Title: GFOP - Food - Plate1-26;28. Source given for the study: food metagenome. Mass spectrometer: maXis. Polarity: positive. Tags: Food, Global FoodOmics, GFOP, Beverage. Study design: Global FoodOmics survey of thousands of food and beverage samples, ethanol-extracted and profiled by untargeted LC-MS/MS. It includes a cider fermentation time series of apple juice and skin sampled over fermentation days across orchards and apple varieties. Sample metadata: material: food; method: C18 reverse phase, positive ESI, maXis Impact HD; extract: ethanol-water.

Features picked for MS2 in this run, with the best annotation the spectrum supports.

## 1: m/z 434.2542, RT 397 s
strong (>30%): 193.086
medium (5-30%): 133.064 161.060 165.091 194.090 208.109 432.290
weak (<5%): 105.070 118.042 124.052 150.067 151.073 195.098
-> Likely formula C24H32O6 ([M+NH4]+, ion C24H36NO6+). Class: Benzene and substituted derivatives.
Annotated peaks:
- 133.064 = C9H9O+
- 161.060 = C10H9O2+
- 165.091 = C10H13O2+
- 193.086 = C11H13O3+
Structure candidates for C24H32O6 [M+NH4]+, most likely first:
- 13% C=CCc1cc(OC)c(OC(C)C(OCC)c2ccc(OC)c(OC)c2)c(OC)c1 (in silico)
- 13% C=CCc1cc(OC)c(OC(C)C(OC(C)C)c2ccc(O)c(OC)c2)c(OC)c1
- 74% other

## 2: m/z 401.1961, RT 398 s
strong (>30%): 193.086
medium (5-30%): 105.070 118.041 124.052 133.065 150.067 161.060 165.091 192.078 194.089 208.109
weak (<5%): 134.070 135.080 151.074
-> [M+H-H2O]+ of 2-(4-Allyl-2,6-dimethoxyphenoxy)-1-(3,4,5-trimethoxyphenyl)-1-propanol (C23H30O7); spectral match. C=CCc1cc(OC)c(OC(C)C(O)c2cc(OC)c(OC)c(OC)c2)c(OC)c1. Class: Lignans, neolignans and related compounds.
Annotated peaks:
- 105.070 = C8H9+
- 133.065 = C9H9O+
- 135.080 = C9H11O+
- 150.067 = C9H10O2+•
- 161.060 = C10H9O2+
- 165.091 = C10H13O2+
- 193.086 = C11H13O3+
- 208.109 = C12H16O3+•

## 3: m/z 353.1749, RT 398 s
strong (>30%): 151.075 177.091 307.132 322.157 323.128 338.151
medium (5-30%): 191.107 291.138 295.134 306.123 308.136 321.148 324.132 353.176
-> Ion formula C22H25O4+; adduct and structure open.
Annotated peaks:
- 151.075 = C9H11O2+
- 177.091 = C11H13O2+
- 191.107 = C12H15O2+
- 291.138 = C20H19O2+ (C2H6O2 lost)
- 307.132 = C20H19O3+ (C2H6O lost)
- 321.148 = C21H21O3+ (CH4O lost)
- 322.157 = C21H22O3+•
- 323.128 = C20H19O4+ (C2H6 lost)
- 338.151 = C21H22O4+•
- 353.176 = C22H25O4+ precursor

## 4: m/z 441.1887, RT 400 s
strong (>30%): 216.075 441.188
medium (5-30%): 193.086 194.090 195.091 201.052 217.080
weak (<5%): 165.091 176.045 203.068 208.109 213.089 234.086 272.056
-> [M+Na]+ of C23H30O7. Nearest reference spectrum 2-(4-Allyl-2,6-dimethoxyphenoxy)-1-(3,4,5-trimethoxyphenyl)-1-propanol, C=CCc1cc(OC)c(OC(C)C(O)c2cc(OC)c(OC)c(OC)c2)c(OC)c1; the fit is partial, so an isomer is as likely. Compound class: Lignans, neolignans and related compounds.
Annotated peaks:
- 201.052 = C10H10NaO3+
- 203.068 = C10H12NaO3+
- 213.089 = C12H14NaO2+
- 216.075 = C11H13NaO3+•
- 441.188 = C23H30NaO7+ precursor

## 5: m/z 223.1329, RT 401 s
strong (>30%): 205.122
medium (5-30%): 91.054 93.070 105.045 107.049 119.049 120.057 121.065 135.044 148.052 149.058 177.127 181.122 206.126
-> Likely formula C13H18O3 ([M+H]+, ion C13H19O3+).
Annotated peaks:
- 91.054 = C7H7+
- 93.070 = C7H9+
- 107.049 = C7H7O+
- 119.049 = C8H7O+
- 120.057 = C8H8O+•
- 121.065 = C8H9O+
- 135.044 = C8H7O2+ (C5H12O lost)
- 148.052 = C9H8O2+•
- 177.127 = C12H17O+ (CH2O2 lost)
- 181.122 = C11H17O2+ (C2H2O lost)
- 205.122 = C13H17O2+ (H2O lost)
Structure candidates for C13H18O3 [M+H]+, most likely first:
- 8% 1-(2,6-dihydroxy-4-pentylphenyl)ethanone, CCCCCc1cc(O)c(C(C)=O)c(O)c1
- 4% 2-hydroxy-3-methyl-5-(3-methylbutyl)benzoic acid, Cc1cc(CCC(C)C)cc(C(=O)O)c1O
- 3% 1-(2,4-dihydroxy-3-pentylphenyl)ethanone, CCCCCc1c(O)ccc(C(C)=O)c1O
- 85% other

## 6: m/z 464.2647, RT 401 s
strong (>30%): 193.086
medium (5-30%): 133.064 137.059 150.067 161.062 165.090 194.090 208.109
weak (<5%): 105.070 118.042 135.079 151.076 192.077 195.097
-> Unknown.

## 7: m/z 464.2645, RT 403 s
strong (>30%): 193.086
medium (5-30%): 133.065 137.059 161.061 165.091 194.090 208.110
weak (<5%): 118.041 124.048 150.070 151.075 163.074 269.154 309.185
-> Unknown.

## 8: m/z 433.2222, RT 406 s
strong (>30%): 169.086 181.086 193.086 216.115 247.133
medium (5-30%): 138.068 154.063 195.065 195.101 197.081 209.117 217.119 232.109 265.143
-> Neutral formula C24H32O7 ([M+H]+); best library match 3,4-dimethyl-2,5-bis(3,4,5-trimethoxyphenyl)oxolane, SMILES COc1cc(C2OC(c3cc(OC)c(OC)c(OC)c3)C(C)C2C)cc(OC)c1OC. No standard was run, so an isomer is possible.
Annotated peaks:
- 138.068 = C8H10O2+•
- 154.063 = C8H10O3+•
- 169.086 = C9H13O3+
- 181.086 = C10H13O3+
- 193.086 = C11H13O3+
- 195.065 = C10H11O4+
- 195.101 = C11H15O3+
- 197.081 = C10H13O4+
- 209.117 = C12H17O3+
- 216.115 = C14H16O2+•
- 232.109 = C14H16O3+•
- 247.133 = C15H19O3+
- 265.143 = C15H21O4+

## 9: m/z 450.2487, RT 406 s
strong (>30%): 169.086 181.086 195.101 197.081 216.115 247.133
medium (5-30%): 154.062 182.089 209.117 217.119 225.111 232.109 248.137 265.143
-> Putatively 3,4-dimethyl-2,5-bis(3,4,5-trimethoxyphenyl)oxolane (C24H32O7, [M+NH4]+): COc1cc(C2OC(c3cc(OC)c(OC)c(OC)c3)C(C)C2C)cc(OC)c1OC. (Furanoid lignans).
Annotated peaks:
- 154.062 = C8H10O3+•
- 169.086 = C9H13O3+
- 181.086 = C10H13O3+
- 195.101 = C11H15O3+
- 197.081 = C10H13O4+
- 209.117 = C12H17O3+
- 216.115 = C14H16O2+•
- 225.111 = C12H17O4+
- 232.109 = C14H16O3+•
- 247.133 = C15H19O3+
- 265.143 = C15H21O4+

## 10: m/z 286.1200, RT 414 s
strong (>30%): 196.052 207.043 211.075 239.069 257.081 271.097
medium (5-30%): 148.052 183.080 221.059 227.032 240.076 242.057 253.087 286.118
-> Unassigned.

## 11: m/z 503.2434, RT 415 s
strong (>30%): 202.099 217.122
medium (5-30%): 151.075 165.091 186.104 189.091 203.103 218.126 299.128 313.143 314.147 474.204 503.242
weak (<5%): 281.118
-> No annotation.

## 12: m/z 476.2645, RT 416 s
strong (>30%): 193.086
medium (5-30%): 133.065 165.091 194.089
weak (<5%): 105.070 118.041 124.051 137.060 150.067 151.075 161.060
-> Likely formula C26H34O7 ([M+NH4]+, ion C26H38NO7+). Class: Benzene and substituted derivatives.
Annotated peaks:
- 133.065 = C9H9O+
- 165.091 = C10H13O2+
- 193.086 = C11H13O3+
Structure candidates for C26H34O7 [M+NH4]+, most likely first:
- 22% C=CCc1cc(OC)c(OC(C)C(OC(=O)CCC)c2ccc(OC)c(OC)c2)c(OC)c1 (in silico)
- 78% other

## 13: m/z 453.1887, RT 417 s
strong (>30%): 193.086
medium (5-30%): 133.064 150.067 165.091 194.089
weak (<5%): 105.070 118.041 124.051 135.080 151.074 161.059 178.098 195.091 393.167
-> 2-(4-Allyl-2,6-dimethoxyphenoxy)-1-(3,4-dimethoxyphenyl)propyl acetate, C24H30O7, [M+Na]+, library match (level 2). SMILES C=CCc1cc(OC)c(OC(C)C(OC(C)=O)c2ccc(OC)c(OC)c2)c(OC)c1 No standard was run, so an isomer is possible.
Annotated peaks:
- 105.070 = C8H9+
- 133.064 = C9H9O+
- 135.080 = C9H11O+
- 151.074 = C9H11O2+
- 161.059 = C10H9O2+
- 165.091 = C10H13O2+
- 193.086 = C11H13O3+
- 393.167 = C22H26NaO5+ (C2H4O2 lost)

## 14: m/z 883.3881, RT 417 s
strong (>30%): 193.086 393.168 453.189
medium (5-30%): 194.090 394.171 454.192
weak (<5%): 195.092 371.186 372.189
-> Ion formula C48H60NaO14+; adduct and structure open. Class: Benzene and substituted derivatives.
Annotated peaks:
- 193.086 = C11H13O3+
- 371.186 = C22H27O5+
- 393.168 = C22H26NaO5+
Structure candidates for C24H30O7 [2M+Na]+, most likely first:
- 30% C=CCc1cc(OC)c(OC(C)C(OC(C)=O)c2ccc(OC)c(OC)c2)c(OC)c1
- 16% C=CCc1ccc(OC)c(OC(C)C(OC(C)=O)c2ccc(OC)c(OC)c2)c1OC
- 6% Piperkadsin b, C=CCC1(C(C)C(OC(C)=O)c2ccc(OC)c(OC)c2)C=C(OC)C(OC)=CC1=O
- 48% other

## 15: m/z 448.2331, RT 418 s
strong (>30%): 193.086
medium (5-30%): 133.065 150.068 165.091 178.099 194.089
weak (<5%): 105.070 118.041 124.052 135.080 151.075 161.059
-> Putatively 2-(4-Allyl-2,6-dimethoxyphenoxy)-1-(3,4-dimethoxyphenyl)propyl acetate (C24H30O7, [M+NH4]+): C=CCc1cc(OC)c(OC(C)C(OC(C)=O)c2ccc(OC)c(OC)c2)c(OC)c1.
Annotated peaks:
- 105.070 = C8H9+
- 133.065 = C9H9O+
- 135.080 = C9H11O+
- 151.075 = C9H11O2+
- 161.059 = C10H9O2+
- 165.091 = C10H13O2+
- 193.086 = C11H13O3+

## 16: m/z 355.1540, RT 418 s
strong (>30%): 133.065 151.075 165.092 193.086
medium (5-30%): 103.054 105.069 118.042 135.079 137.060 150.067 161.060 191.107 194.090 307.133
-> Ion formula C21H23O5+; adduct and structure open.
Annotated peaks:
- 103.054 = C8H7+
- 105.069 = C8H9+
- 118.042 = C8H6O+•
- 133.065 = C9H9O+
- 150.067 = C9H10O2+•
- 151.075 = C9H11O2+
- 161.060 = C10H9O2+
- 165.092 = C10H13O2+
- 191.107 = C12H15O2+
- 193.086 = C11H13O3+
- 307.133 = C20H19O3+ (CH4O2 lost)
Structure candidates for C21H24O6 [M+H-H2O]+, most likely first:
- 39% C=CCc1cc(OC)c(OC(C)C(O)c2ccc3c(c2)OCO3)c(OC)c1
- 61% other

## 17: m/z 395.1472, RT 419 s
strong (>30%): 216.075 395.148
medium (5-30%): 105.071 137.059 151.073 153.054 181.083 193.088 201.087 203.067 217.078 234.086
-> Likely formula C21H24O6 ([M+Na]+, ion C21H24NaO6+).
Annotated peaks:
- 105.071 = C8H9+
- 151.073 = C7H12NaO2+
- 153.054 = C8H9O3+
- 181.083 = C8H14NaO3+
- 203.067 = C10H12NaO3+
- 216.075 = C11H13NaO3+•
- 395.148 = C21H24NaO6+ precursor
Structure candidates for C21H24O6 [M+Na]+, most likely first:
- 9% C=CCc1cc(OC)c(OC(C)C(O)c2ccc3c(c2)OCO3)c(OC)c1
- 5% C=CCc1cc(OC)c(OC(C)C(=O)c2ccc(O)c(OC)c2)c(OC)c1 (in silico)
- 3% C=CCc1cc(OC)c(OC23CC(CC=C)C(=O)C=C2OCO3)c(OC)c1
- 83% other

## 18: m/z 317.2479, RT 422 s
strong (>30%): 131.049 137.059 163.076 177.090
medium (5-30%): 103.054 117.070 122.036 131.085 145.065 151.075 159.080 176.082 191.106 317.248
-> Ion formula C21H33O2+; adduct and structure open.
Annotated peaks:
- 103.054 = C8H7+
- 117.070 = C9H9+
- 131.049 = C9H7O+
- 131.085 = C10H11+
- 145.065 = C10H9O+
- 151.075 = C9H11O2+
- 159.080 = C11H11O+
- 163.076 = C10H11O2+
- 177.090 = C11H13O2+
- 191.106 = C12H15O2+
- 317.248 = C21H33O2+ precursor
Structure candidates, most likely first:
- 6% CCCCCCCCCC=CC(O)CCc1ccc(O)c(OC)c1 as [M+H-H2O]+ (in silico)
- 5% 1-(4-hydroxy-3-methoxyphenyl)tetradecane-3,5-diol, CCCCCCCCCC(O)CC(O)CCc1ccc(O)c(OC)c1 as [M+H-2H2O]+
- 89% other

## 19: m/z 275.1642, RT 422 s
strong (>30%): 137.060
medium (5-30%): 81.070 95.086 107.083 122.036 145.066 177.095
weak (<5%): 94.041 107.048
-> Ion formula C17H23O3+; adduct and structure open.
Annotated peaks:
- 81.070 = C6H9+
- 95.086 = C7H11+

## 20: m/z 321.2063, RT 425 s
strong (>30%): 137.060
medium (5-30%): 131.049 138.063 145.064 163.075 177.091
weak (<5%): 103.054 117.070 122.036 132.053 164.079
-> Ion formula C19H29O4+; adduct and structure open.
Annotated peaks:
- 103.054 = C8H7+
- 131.049 = C9H7O+
- 145.064 = C10H9O+
- 163.075 = C10H11O2+
- 177.091 = C11H13O2+

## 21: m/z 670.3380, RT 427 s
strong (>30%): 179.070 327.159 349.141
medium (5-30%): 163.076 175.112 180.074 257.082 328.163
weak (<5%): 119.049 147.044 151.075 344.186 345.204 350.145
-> No annotation.

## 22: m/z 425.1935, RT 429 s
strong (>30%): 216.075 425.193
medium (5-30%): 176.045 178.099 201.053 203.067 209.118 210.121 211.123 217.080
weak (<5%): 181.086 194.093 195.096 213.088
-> Likely formula C23H30O6 ([M+Na]+, ion C23H30NaO6+).
Annotated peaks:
- 181.086 = C10H13O3+
- 203.067 = C10H12NaO3+
- 209.118 = C12H17O3+
- 216.075 = C11H13NaO3+•
- 425.193 = C23H30NaO6+ precursor
Structure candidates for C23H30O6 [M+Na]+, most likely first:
- 48% C=CCc1cc(OC)c(OC(C)Cc2cc(OC)c(OC)c(OC)c2)c(OC)c1
- 9% C=CCc1cc(OC)c(OC(C)C(OCC)c2ccc(O)c(OC)c2)c(OC)c1
- 43% other

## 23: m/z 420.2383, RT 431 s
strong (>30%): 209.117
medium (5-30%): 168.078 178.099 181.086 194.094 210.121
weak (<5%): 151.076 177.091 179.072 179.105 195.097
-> Level 3: related to the [M+NH4]+ ion of 3-[3-methoxy-4-[1-(3,4,5-trimethoxyphenyl)propan-2-yloxy]phenyl]prop-2-en-1-ol, COc1cc(C=CCO)ccc1OC(C)Cc1cc(OC)c(OC)c(OC)c1, with +CH2 (+14.0157 Da). So [M+NH4]+ of C23H30O6. Most simply one more CH2 (methylated form or homolog), position undetermined. The formula is firmer than the structure.
Annotated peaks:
- 151.076 = C9H11O2+
- 177.091 = C11H13O2+
- 178.099 = C11H14O2+•
- 181.086 = C10H13O3+
- 194.094 = C11H14O3+•
- 209.117 = C12H17O3+

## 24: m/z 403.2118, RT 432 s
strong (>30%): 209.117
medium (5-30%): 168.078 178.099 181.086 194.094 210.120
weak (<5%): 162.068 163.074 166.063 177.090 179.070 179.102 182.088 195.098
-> Likely formula C23H30O6 ([M+H]+, ion C23H31O6+). Class: Benzene and substituted derivatives.
Annotated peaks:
- 178.099 = C11H14O2+•
- 179.070 = C10H11O3+
- 181.086 = C10H13O3+
- 194.094 = C11H14O3+•
- 209.117 = C12H17O3+
Structure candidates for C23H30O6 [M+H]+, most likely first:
- 28% C=CCc1cc(OC)c(OC(C)Cc2cc(OC)c(OC)c(OC)c2)c(OC)c1
- 8% C=CCOc1c(OC)cc(C(C)Cc2cc(OC)c(OC)c(OC)c2)cc1OC
- 3% CC=Cc1cc(OC)c(OC(C)Cc2ccc(OC)c(OC)c2OC)c(OC)c1
- 61% other

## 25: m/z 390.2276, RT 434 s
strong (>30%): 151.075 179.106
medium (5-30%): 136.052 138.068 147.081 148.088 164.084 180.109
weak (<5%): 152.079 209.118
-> Likely formula C22H28O5 ([M+NH4]+, ion C22H32NO5+).
Annotated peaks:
- 147.081 = C10H11O+
- 151.075 = C9H11O2+
- 164.084 = C10H12O2+•
- 179.106 = C11H15O2+
Structure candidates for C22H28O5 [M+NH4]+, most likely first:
- 43% C=CCc1cc(OC)c(OC(C)Cc2ccc(OC)c(OC)c2)c(OC)c1
- 4% C=CCc1ccc(OC(C)Cc2cc(OC)c(OC)c(OC)c2)c(OC)c1
- 3% C=CCc1cc(OC)c(OC)c(OC(C)Cc2ccc(OC)c(OC)c2)c1 (in silico)
- 50% other

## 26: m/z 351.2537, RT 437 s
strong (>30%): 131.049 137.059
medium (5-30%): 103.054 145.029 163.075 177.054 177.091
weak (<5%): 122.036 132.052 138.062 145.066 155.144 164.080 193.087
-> Likely formula C21H34O4 ([M+H]+, ion C21H35O4+). Class: Phenols.
Annotated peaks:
- 103.054 = C8H7+
- 131.049 = C9H7O+
- 145.029 = C9H5O2+
- 163.075 = C10H11O2+
- 177.054 = C10H9O3+
- 177.091 = C11H13O2+
Structure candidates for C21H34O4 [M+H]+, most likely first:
- 16% CCCCCCCCCC(=O)CC(O)CCc1ccc(O)c(OC)c1 (in silico)
- 84% other

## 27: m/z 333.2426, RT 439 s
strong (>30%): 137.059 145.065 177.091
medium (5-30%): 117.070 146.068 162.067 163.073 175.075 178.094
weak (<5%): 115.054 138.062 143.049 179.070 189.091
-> [M+H-H2O]+, C21H34O4, CCCCCCCCCC(O)CC(=O)CCc1ccc(O)c(OC)c1, 10-Gingerol [level 2] The spectrum does not place double bonds or branches. Belongs to Benzenoids > Phenols.
Annotated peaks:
- 117.070 = C9H9+
- 145.065 = C10H9O+
- 162.067 = C10H10O2+•
- 177.091 = C11H13O2+

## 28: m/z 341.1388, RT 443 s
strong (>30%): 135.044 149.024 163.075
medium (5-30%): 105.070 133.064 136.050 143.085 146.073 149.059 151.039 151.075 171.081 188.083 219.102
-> Ion formula C20H21O5+; adduct and structure open.
Annotated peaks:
- 105.070 = C8H9+
- 133.064 = C9H9O+
- 135.044 = C8H7O2+
- 143.085 = C11H11+
- 149.024 = C8H5O3+
- 149.059 = C9H9O2+
- 151.039 = C8H7O3+
- 151.075 = C9H11O2+
- 163.075 = C10H11O2+
- 171.081 = C12H11O+
- 188.083 = C12H12O2+•
- 219.102 = C13H15O3+
Structure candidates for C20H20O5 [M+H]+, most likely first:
- 21% Zuonin A, CC1C(c2ccc3c(c2)OCO3)OC(c2ccc3c(c2)OCO3)C1C
- 4% Futoenone, COC1=CC23CC(CC(c4ccc5c(c4)OCO5)C2C)OC3=CC1=O
- 75% other

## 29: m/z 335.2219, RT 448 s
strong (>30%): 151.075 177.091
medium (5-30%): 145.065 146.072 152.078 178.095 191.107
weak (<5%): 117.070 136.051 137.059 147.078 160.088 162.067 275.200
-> Ion formula C20H31O4+; adduct and structure open.
Annotated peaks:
- 145.065 = C10H9O+
- 146.072 = C10H10O+•
- 151.075 = C9H11O2+
- 177.091 = C11H13O2+
- 191.107 = C12H15O2+

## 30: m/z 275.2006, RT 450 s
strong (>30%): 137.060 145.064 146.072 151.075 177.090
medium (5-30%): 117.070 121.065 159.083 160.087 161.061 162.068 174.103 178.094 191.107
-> Ion formula C18H27O2+; adduct and structure open.
Annotated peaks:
- 117.070 = C9H9+
- 121.065 = C8H9O+
- 146.072 = C10H10O+•
- 151.075 = C9H11O2+
- 174.103 = C12H14O+•
- 177.090 = C11H13O2+ (C7H14 lost)
- 191.107 = C12H15O2+ (C6H12 lost)
Structure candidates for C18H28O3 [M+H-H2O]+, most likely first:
- 10% CCCCCCCC(O)C=Cc1ccc(OC)c(OC)c1 (in silico)
- 90% other
